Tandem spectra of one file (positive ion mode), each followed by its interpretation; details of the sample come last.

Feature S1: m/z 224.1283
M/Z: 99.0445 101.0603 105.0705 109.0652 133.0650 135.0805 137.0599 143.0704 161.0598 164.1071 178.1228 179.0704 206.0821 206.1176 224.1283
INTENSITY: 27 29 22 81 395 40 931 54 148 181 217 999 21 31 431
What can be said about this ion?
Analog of 2-amino-3-(4-methoxyphenyl)propanoic acid (COc1ccc(CC(N)C(=O)O)cc1); mass difference +28.0313, +C2H4. Formula C12H17NO3, [M+H]+. The formula is firmer than the structure. Observed at 2.5 min.
Annotated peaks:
  224.1283 = C12H18NO3+ precursor
  179.0704 = C10H11O3+ loss of C2H7N
  178.1228 = C11H16NO+ loss of CH2O2
  161.0598 = C10H9O2+ loss of C2H9NO
  137.0599 = C8H9O2+ loss of C4H9NO
  135.0805 = C9H11O+ loss of C3H7NO2
  133.0650 = C9H9O+ loss of C3H9NO2
  109.0652 = C7H9O+
  105.0705 = C8H9+

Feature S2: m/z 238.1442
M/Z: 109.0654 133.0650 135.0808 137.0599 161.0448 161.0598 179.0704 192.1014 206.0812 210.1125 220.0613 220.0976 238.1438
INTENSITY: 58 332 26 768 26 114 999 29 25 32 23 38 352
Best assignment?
Composition C13H20NO3+; not identified further. Likely class: Carboxylic acids and derivatives. Confidence 1.00. Observed at 2.5 min.
Annotated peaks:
  238.1438 = C13H20NO3+ precursor
  179.0704 = C10H11O3+ loss of C3H9N
  161.0598 = C10H9O2+ loss of C3H11NO
  137.0599 = C8H9O2+
  133.0650 = C9H9O+
  109.0654 = C7H9O+

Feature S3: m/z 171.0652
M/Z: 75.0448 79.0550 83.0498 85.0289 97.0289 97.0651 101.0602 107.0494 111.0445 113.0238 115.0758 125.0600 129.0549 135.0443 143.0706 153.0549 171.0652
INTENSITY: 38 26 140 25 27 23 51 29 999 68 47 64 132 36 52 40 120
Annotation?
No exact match. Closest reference: mesifurane, COC1=C(C)OC(C)C1=O ([M+H]+ 143.0703), shifted by +27.9949 (+CO). Likely C8H10O4, observed as [M+H]+. The link is tentative. Observed at 2.5 min.
Annotated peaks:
  171.0652 = C8H11O4+ precursor
  153.0549 = C8H9O3+ loss of H2O
  143.0706 = C7H11O3+ loss of CO
  129.0549 = C6H9O3+ loss of C2H2O
  125.0600 = C7H9O2+ loss of CH2O2
  115.0758 = C6H11O2+ loss of C2O2
  113.0238 = C5H5O3+ loss of C3H6O
  111.0445 = C6H7O2+ loss of C2H4O2
  107.0494 = C7H7O+ loss of CH2O2 + H2O
  101.0602 = C5H9O2+ loss of C3H2O2
  97.0651 = C6H9O+ loss of C2H2O3
  97.0289 = C5H5O2+ loss of C3H6O2
  85.0289 = C4H5O2+ loss of C4H6O2
  83.0498 = C5H7O+ loss of C3H4O3
  79.0550 = C6H7+ loss of C2H4O4

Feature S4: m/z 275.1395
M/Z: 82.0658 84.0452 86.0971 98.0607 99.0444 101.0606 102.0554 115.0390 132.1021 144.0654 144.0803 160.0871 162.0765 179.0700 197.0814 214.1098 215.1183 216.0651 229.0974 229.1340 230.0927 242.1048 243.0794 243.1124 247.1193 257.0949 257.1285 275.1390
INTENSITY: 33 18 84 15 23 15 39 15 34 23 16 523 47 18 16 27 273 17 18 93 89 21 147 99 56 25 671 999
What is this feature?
Composition C15H19N2O3+; not identified further. Confidence 1.00. Observed at 2.5 min.
Annotated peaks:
  275.1390 = C15H19N2O3+ precursor
  257.1285 = C15H17N2O2+ loss of H2O
  229.1340 = C14H17N2O+ loss of CH2O2
  215.1183 = C13H15N2O+ loss of C2H4O2
  132.1021 = C6H14NO2+
  102.0554 = C4H8NO2+
  86.0971 = C5H12N+
  82.0658 = C5H8N+

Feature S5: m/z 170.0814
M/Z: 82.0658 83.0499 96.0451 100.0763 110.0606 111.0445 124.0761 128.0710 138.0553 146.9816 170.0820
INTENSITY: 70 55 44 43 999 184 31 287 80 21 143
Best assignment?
Composition C8H12NO3+; not identified further. Confidence 0.99. Observed at 2.6 min.
Annotated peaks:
  170.0820 = C8H12NO3+ precursor
  138.0553 = C7H8NO2+ loss of CH4O
  128.0710 = C6H10NO2+ loss of C2H2O
  111.0445 = C6H7O2+ loss of C2H5NO
  110.0606 = C6H8NO+ loss of C2H4O2
  100.0763 = C5H10NO+ loss of C3H2O2
  96.0451 = C5H6NO+ loss of C3H6O2
  83.0499 = C5H7O+ loss of C3H5NO2
  82.0658 = C5H8N+ loss of C3H4O3

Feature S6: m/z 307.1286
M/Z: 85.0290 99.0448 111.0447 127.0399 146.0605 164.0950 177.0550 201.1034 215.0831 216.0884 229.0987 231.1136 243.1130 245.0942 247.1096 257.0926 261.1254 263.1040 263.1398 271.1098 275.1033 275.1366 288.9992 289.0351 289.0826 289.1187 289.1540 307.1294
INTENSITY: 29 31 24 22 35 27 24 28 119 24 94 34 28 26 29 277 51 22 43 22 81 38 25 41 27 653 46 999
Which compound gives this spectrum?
Composition C15H19N2O5+; not identified further. Confidence 0.97. Observed at 2.6 min.
Annotated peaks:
  307.1294 = C15H19N2O5+ precursor
  289.1187 = C15H17N2O4+ loss of H2O
  275.1033 = C14H15N2O4+ loss of CH4O
  263.1398 = C14H19N2O3+ loss of CO2
  261.1254 = C14H17N2O3+ loss of CH2O2
  257.0926 = C14H13N2O3+ loss of CH6O2
  247.1096 = C13H15N2O3+ loss of C2H4O2
  243.1130 = C14H15N2O2+ loss of CH2O2 + H2O
  231.1136 = C13H15N2O2+ loss of C2H4O3
  229.0987 = C13H13N2O2+ loss of C2H6O3
  215.0831 = C12H11N2O2+ loss of C3H8O3
  201.1034 = C12H13N2O+
  146.0605 = C9H8NO+
  99.0448 = C5H7O2+
  85.0290 = C4H5O2+

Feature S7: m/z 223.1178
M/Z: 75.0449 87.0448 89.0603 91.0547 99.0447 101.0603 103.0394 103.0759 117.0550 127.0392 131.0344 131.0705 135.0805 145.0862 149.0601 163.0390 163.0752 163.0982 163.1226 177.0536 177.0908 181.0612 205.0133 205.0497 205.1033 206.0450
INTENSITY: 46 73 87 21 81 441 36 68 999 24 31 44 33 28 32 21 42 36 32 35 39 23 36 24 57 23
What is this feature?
Ion C9H19O6+, likely [M+H]+ of C9H18O6; structure open. Confidence 0.92. Observed at 2.6 min.
Annotated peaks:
  131.0705 = C6H11O3+ loss of C3H8O3
  117.0550 = C5H9O3+
  103.0759 = C5H11O2+
  101.0603 = C5H9O2+
  99.0447 = C5H7O2+
  89.0603 = C4H9O2+
  87.0448 = C4H7O2+
  75.0449 = C3H7O2+

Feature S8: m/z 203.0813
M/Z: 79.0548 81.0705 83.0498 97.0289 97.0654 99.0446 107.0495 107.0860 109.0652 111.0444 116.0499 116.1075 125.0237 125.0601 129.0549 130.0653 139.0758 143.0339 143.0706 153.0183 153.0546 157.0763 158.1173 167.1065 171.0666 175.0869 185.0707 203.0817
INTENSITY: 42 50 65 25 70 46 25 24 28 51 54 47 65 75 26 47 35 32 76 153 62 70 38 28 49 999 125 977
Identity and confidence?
Composition C11H11N2O2+; not identified further. Confidence 1.00. Observed at 2.7 min.
Annotated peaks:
  203.0817 = C11H11N2O2+ precursor
  185.0707 = C11H9N2O+ loss of H2O
  175.0869 = C10H11N2O+ loss of CO
  157.0763 = C10H9N2+ loss of CH2O2
  130.0653 = C9H8N+ loss of C2H3NO2
  125.0601 = C7H9O2+ loss of C4H2N2
  116.0499 = C8H6N+ loss of C3H5NO2
  111.0444 = C6H7O2+ loss of C5H4N2
  99.0446 = C5H7O2+
  83.0498 = C5H7O+
  79.0548 = C6H7+

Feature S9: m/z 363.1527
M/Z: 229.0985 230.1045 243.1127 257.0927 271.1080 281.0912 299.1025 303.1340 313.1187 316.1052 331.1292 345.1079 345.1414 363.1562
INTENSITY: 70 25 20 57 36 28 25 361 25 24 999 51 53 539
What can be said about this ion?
Ion C18H23N2O6+, likely [M+H]+ of C18H22N2O6; structure open. Confidence 0.98. Observed at 2.7 min.
Annotated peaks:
  363.1562 = C18H23N2O6+ precursor
  331.1292 = C17H19N2O5+ loss of CH4O
  303.1340 = C16H19N2O4+ loss of C2H4O2
  257.0927 = C14H13N2O3+
  229.0985 = C13H13N2O2+

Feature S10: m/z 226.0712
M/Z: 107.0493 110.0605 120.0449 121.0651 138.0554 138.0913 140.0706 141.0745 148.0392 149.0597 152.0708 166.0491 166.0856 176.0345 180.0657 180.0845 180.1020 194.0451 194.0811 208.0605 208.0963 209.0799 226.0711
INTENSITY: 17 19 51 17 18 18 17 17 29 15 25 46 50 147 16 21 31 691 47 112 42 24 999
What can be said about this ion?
Ion C10H12NO5+, likely [M+H]+ of C10H11NO5; structure open. Confidence 0.94. Observed at 2.7 min.
Annotated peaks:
  226.0711 = C10H12NO5+ precursor
  208.0605 = C10H10NO4+ loss of H2O
  194.0451 = C9H8NO4+ loss of CH4O
  176.0345 = C9H6NO3+ loss of CH6O2
  148.0392 = C8H6NO2+ loss of C2H6O3
  120.0449 = C7H6NO+

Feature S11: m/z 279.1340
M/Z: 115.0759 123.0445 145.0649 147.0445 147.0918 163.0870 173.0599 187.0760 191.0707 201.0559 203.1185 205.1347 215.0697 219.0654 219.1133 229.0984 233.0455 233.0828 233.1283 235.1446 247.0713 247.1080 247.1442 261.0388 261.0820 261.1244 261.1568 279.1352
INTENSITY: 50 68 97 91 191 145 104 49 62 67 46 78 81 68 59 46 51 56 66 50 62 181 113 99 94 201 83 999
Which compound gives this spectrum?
Tentative composition C14H19N2O4+. Confidence 0.84. Observed at 2.7 min.
Annotated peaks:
  279.1352 = C14H19N2O4+ precursor
  261.1244 = C14H17N2O3+ loss of H2O
  247.1080 = C13H15N2O3+ loss of CH4O
  235.1446 = C13H19N2O2+ loss of CO2
  233.1283 = C13H17N2O2+ loss of CH2O2
  233.0828 = C13H13O4+ loss of CH6N2
  229.0984 = C13H13N2O2+ loss of CH6O2
  219.1133 = C12H15N2O2+ loss of C2H4O2
  219.0654 = C12H11O4+ loss of C2H8N2
  205.1347 = C12H17N2O+ loss of C2H2O3
  203.1185 = C12H15N2O+ loss of C2H4O3
  201.0559 = C12H9O3+ loss of C2H10N2O
  191.0707 = C11H11O3+ loss of C3H8N2O
  187.0760 = C12H11O2+ loss of C2H8N2O2
  173.0599 = C11H9O2+
  163.0870 = C9H11N2O+
  147.0918 = C9H11N2+
  147.0445 = C9H7O2+
  145.0649 = C10H9O+
  123.0445 = C7H7O2+
  115.0759 = C6H11O2+

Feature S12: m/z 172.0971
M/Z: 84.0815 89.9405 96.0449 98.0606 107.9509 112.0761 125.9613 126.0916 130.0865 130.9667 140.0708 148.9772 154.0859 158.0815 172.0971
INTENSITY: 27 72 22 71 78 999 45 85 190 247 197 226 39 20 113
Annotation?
Ion C8H14NO3+, likely [M+H]+ of C8H13NO3; structure open. Confidence 0.91. Observed at 2.7 min.
Annotated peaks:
  172.0971 = C8H14NO3+ precursor
  140.0708 = C7H10NO2+ loss of CH4O
  130.0865 = C6H12NO2+ loss of C2H2O
  126.0916 = C7H12NO+ loss of CH2O2
  112.0761 = C6H10NO+ loss of C2H4O2
  98.0606 = C5H8NO+ loss of C3H6O2

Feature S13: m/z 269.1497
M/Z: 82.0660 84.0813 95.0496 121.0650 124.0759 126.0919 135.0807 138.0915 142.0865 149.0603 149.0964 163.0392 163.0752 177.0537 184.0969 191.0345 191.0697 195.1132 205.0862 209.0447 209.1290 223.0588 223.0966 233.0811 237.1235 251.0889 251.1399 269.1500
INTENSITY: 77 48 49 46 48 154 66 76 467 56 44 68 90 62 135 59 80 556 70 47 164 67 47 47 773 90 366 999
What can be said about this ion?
Tentative composition C13H21N2O4+. Confidence 0.85. Observed at 2.7 min.
Annotated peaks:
  269.1500 = C13H21N2O4+ precursor
  251.1399 = C13H19N2O3+ loss of H2O
  237.1235 = C12H17N2O3+ loss of CH4O
  223.0966 = C12H15O4+ loss of CH6N2
  209.1290 = C11H17N2O2+ loss of C2H4O2
  205.0862 = C12H13O3+ loss of CH8N2O
  195.1132 = C10H15N2O2+ loss of C3H6O2
  184.0969 = C9H14NO3+ loss of C4H7NO
  163.0752 = C10H11O2+
  149.0964 = C10H13O+
  149.0603 = C9H9O2+
  142.0865 = C7H12NO2+
  138.0915 = C8H12NO+
  135.0807 = C9H11O+
  126.0919 = C7H12NO+
  124.0759 = C7H10NO+
  121.0650 = C8H9O+
  95.0496 = C6H7O+
  84.0813 = C5H10N+
  82.0660 = C5H8N+

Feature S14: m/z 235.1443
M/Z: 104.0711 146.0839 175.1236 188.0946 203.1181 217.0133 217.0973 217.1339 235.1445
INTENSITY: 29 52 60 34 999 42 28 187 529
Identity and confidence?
Composition C13H19N2O2+; not identified further. Confidence 1.00. Observed at 2.7 min.
Annotated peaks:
  235.1445 = C13H19N2O2+ precursor
  217.1339 = C13H17N2O+ loss of H2O
  203.1181 = C12H15N2O+ loss of CH4O
  175.1236 = C11H15N2+ loss of C2H4O2

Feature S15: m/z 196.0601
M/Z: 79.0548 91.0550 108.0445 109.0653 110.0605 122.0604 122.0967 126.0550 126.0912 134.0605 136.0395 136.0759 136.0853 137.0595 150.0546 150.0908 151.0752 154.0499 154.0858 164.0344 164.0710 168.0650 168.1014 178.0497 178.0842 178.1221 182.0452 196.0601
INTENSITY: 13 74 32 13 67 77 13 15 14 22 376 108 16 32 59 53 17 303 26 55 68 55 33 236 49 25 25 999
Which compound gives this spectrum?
Ion C9H10NO4+, likely [M+H]+ of C9H9NO4; structure open. Confidence 0.95. Observed at 2.7 min.
Annotated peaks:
  196.0601 = C9H10NO4+ precursor
  182.0452 = C8H8NO4+ loss of CH2
  178.0497 = C9H8NO3+ loss of H2O
  164.0344 = C8H6NO3+ loss of CH4O
  154.0499 = C7H8NO3+ loss of C2H2O
  150.0546 = C8H8NO2+ loss of CH2O2
  137.0595 = C8H9O2+ loss of CHNO2
  136.0395 = C7H6NO2+ loss of C2H4O2
  134.0605 = C8H8NO+ loss of CH2O3
  126.0550 = C6H8NO2+ loss of C3H2O2
  122.0604 = C7H8NO+ loss of C2H2O3
  110.0605 = C6H8NO+ loss of C3H2O3
  108.0445 = C6H6NO+ loss of C3H4O3
  91.0550 = C7H7+

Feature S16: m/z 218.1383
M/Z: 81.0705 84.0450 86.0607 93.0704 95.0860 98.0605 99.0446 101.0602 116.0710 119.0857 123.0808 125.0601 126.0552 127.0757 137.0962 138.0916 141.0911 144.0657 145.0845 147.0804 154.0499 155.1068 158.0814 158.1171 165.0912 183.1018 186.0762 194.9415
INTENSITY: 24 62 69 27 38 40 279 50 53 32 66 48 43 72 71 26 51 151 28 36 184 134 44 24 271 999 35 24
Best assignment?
Ion C10H20NO4+, likely [M+NH4]+ of C10H16O4; structure open. Confidence 0.95. Observed at 2.7 min.
Possible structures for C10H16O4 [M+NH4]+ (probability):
  6,9-dioxo-decanoic acid, CC(=O)CCC(=O)CCCCC(=O)O 0.44
  something else 0.56
Annotated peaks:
  183.1018 = C10H15O3+ loss of H2O + NH3
  165.0912 = C10H13O2+ loss of 2 H2O + NH3
  158.0814 = C7H12NO3+ loss of C3H8O
  155.1068 = C9H15O2+ loss of CH5NO2
  141.0911 = C8H13O2+ loss of C2H7NO2
  137.0962 = C9H13O+ loss of CH7NO3
  127.0757 = C7H11O2+ loss of C3H9NO2
  125.0601 = C7H9O2+ loss of C3H11NO2
  123.0808 = C8H11O+ loss of C2H9NO3
  101.0602 = C5H9O2+
  99.0446 = C5H7O2+

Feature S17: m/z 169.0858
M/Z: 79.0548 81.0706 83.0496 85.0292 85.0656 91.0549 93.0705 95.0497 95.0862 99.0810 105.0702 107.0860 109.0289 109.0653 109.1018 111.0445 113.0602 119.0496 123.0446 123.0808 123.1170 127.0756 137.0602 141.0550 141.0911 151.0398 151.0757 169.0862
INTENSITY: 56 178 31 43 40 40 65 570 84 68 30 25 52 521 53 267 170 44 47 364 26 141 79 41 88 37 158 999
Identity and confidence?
Composition C9H13O3+; not identified further. Confidence 1.00. Observed at 2.8 min.
Annotated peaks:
  169.0862 = C9H13O3+ precursor
  151.0757 = C9H11O2+ loss of H2O
  141.0911 = C8H13O2+ loss of CO
  141.0550 = C7H9O3+ loss of C2H4
  137.0602 = C8H9O2+ loss of CH4O
  127.0756 = C7H11O2+ loss of C2H2O
  123.0808 = C8H11O+ loss of CH2O2
  123.0446 = C7H7O2+ loss of C2H6O
  119.0496 = C8H7O+ loss of CH6O2
  113.0602 = C6H9O2+ loss of C3H4O
  111.0445 = C6H7O2+ loss of C3H6O
  109.0653 = C7H9O+ loss of C2H4O2
  109.0289 = C6H5O2+ loss of C3H8O
  107.0860 = C8H11+ loss of CH2O3
  105.0702 = C8H9+ loss of CH2O2 + H2O
  99.0810 = C6H11O+ loss of C3H2O2
  95.0862 = C7H11+ loss of C2H2O3
  95.0497 = C6H7O+ loss of C3H6O2
  93.0705 = C7H9+ loss of C2H4O3
  91.0549 = C7H7+ loss of C2H6O3
  85.0656 = C5H9O+ loss of C4H4O2
  85.0292 = C4H5O2+ loss of C5H8O
  83.0496 = C5H7O+ loss of C4H6O2
  81.0706 = C6H9+ loss of C3H4O3
  79.0548 = C6H7+ loss of C3H6O3

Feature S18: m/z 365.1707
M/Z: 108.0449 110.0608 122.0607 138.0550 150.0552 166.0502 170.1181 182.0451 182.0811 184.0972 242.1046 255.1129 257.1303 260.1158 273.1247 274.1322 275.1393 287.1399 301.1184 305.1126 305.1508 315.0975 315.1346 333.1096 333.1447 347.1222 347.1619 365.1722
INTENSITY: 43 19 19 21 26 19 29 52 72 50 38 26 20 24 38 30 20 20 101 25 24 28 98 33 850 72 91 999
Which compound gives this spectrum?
Composition C18H25N2O6+; not identified further. Confidence 0.91. Observed at 2.8 min.
Annotated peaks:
  365.1722 = C18H25N2O6+ precursor
  347.1619 = C18H23N2O5+ loss of H2O
  333.1447 = C17H21N2O5+ loss of CH4O
  315.1346 = C17H19N2O4+ loss of CH6O2
  301.1184 = C16H17N2O4+ loss of C2H8O2
  273.1247 = C15H17N2O3+ loss of C3H8O3
  184.0972 = C9H14NO3+
  182.0811 = C9H12NO3+
  182.0451 = C8H8NO4+
  108.0449 = C6H6NO+

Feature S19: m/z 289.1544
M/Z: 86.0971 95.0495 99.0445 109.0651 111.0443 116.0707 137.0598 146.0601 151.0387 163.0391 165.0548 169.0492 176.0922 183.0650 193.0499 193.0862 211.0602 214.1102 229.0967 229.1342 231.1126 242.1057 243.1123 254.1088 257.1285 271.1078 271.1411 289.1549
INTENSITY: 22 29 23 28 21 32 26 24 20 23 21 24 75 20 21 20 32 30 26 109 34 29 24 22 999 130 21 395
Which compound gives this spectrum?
Composition C16H21N2O3+; not identified further. Confidence 1.00. Observed at 2.8 min.
Annotated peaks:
  289.1549 = C16H21N2O3+ precursor
  257.1285 = C15H17N2O2+ loss of CH4O
  229.1342 = C14H17N2O+ loss of C2H4O2

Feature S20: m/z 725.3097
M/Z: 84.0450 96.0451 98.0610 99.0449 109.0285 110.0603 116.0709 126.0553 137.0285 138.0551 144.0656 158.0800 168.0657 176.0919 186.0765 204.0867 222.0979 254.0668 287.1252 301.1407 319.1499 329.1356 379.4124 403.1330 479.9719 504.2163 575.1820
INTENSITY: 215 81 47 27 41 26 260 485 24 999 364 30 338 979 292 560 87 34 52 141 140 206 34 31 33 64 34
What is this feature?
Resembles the [M+H]+ spectrum of (NAG)(NAM)-Ae (CC(=O)NC1C(OC2C(CO)OC(O)C(NC(C)=O)C2OC(C)C(=O)NC(C)C(=O)NC(CCC(=O)O)C(=O)O)OC(CO)C(O)C1O, m/z 697.2774); the precursor differs by +C2H4. Likely C29H48N4O17, observed as [M+H]+. The formula is firmer than the structure. Observed at 2.9 min.
Annotated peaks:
  329.1356 = C14H21N2O7+
  301.1407 = C13H21N2O6+
  204.0867 = C8H14NO5+
  186.0765 = C8H12NO4+
  176.0919 = C7H14NO4+
  168.0657 = C8H10NO3+
  144.0656 = C6H10NO3+
  138.0551 = C7H8NO2+
  126.0553 = C6H8NO2+
  116.0709 = C5H10NO2+
  84.0450 = C4H6NO+

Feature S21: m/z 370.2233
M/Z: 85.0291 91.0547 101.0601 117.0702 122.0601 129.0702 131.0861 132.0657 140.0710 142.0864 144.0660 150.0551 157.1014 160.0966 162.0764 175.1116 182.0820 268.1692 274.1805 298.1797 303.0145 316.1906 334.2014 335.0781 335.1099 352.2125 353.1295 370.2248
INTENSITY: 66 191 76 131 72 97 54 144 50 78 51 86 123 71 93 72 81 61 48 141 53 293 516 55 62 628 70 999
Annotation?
Formula C19H31NO6 ([M+H]+), rings plus double bonds: 5. No structure assigned. Observed at 2.9 min.
Annotated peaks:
  370.2248 = C19H32NO6+ precursor
  352.2125 = C19H30NO5+ loss of H2O
  334.2014 = C19H28NO4+ loss of 2 H2O
  316.1906 = C19H26NO3+ loss of 3 H2O
  298.1797 = C16H26O5+•
  274.1805 = C17H24NO2+ loss of C2H8O4
  182.0820 = C9H12NO3+
  175.1116 = C12H15O+
  162.0764 = C6H12NO4+
  160.0966 = C7H14NO3+
  157.1014 = C12H13+
  150.0551 = C8H8NO2+
  144.0660 = C6H10NO3+
  142.0864 = C7H12NO2+
  140.0710 = C7H10NO2+
  132.0657 = C5H10NO3+
  131.0861 = C10H11+
  129.0702 = C10H9+
  122.0601 = C7H8NO+
  117.0702 = C9H9+
  101.0601 = C5H9O2+
  91.0547 = C7H7+
  85.0291 = C4H5O2+

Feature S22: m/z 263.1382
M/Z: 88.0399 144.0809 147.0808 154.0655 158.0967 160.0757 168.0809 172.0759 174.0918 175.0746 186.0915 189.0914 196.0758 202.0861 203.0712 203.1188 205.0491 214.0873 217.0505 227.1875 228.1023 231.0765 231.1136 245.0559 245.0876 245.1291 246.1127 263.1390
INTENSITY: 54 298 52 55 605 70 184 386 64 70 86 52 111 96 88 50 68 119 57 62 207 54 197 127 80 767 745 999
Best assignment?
Composition C14H19N2O3+; not identified further. Confidence 1.00. Observed at 2.9 min.
Annotated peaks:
  263.1390 = C14H19N2O3+ precursor
  246.1127 = C14H16NO3+ loss of NH3
  245.1291 = C14H17N2O2+ loss of H2O
  231.1136 = C13H15N2O2+ loss of CH4O
  228.1023 = C14H14NO2+ loss of H2O + NH3
  214.0873 = C13H12NO2+ loss of CH7NO
  203.1188 = C12H15N2O+ loss of C2H4O2
  203.0712 = C12H11O3+ loss of C2H8N2
  202.0861 = C12H12NO2+ loss of C2H7NO
  196.0758 = C13H10NO+ loss of CH9NO2
  189.0914 = C12H13O2+ loss of C2H6N2O
  186.0915 = C12H12NO+ loss of C2H7NO2
  174.0918 = C11H12NO+ loss of C3H7NO2
  172.0759 = C11H10NO+ loss of C3H9NO2
  168.0809 = C12H10N+ loss of C2H9NO3
  160.0757 = C10H10NO+
  158.0967 = C11H12N+
  154.0655 = C11H8N+
  147.0808 = C10H11O+
  144.0809 = C10H10N+
  88.0399 = C3H6NO2+

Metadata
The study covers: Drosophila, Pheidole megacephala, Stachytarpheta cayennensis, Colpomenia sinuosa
Acquired on: Q Exactive
Preparation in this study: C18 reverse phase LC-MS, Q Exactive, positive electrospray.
Extract: methanol (100%)
Material: seawater dissolved organic matter
Method: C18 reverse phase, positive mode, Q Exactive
Latitude and longitude as deposited: 21.64 N, 158.06 W
Title: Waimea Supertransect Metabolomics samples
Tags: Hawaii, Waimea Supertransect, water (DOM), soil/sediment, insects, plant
